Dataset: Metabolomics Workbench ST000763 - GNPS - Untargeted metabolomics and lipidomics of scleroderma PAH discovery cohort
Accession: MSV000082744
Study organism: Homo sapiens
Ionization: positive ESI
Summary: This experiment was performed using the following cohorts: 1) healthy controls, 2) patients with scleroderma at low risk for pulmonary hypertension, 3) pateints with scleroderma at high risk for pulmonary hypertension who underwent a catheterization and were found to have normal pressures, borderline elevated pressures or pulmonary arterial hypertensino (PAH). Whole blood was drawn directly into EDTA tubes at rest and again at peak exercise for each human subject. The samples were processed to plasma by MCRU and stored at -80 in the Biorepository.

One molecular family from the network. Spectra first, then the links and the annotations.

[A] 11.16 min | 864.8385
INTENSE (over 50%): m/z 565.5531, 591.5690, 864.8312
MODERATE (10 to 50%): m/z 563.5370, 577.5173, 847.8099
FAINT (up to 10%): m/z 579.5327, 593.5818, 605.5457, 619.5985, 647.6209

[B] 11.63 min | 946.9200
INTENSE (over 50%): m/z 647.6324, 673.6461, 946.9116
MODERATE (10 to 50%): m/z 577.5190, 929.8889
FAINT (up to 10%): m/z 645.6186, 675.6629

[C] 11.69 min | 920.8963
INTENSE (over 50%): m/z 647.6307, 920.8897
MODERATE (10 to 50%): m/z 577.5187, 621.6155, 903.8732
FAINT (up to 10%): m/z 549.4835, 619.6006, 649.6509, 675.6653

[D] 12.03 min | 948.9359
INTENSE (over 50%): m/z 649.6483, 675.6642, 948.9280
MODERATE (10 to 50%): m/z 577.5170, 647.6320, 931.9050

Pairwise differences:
D - A: 84.0974 (+C6H12)
B - A: 82.0815 (+C6H10)
C - A: 56.0578 (+C4H8)

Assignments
D: Fragments: 675.6642 C45H87O3+, 649.6483 C43H85O3+. Best ion formula, uncertain: C61H122NO5+.
A: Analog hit: TG 54:1 | [M+NH4]+ | delta -42.0106 | -C2H2O. So [M+NH4]+ of C55H106O5. Treat the relationship as a lead only.
B: Assigned ions: 673.6461 C45H85O3+, 577.5190 C37H69O4+. Tentative: TG O-58:2 (C61H116O5, [M+NH4]+). Belongs to ether triacylglycerol.
C: A +C4H8, so C59H114O5 as [M+NH4]+; structure inferred from the neighbour only.
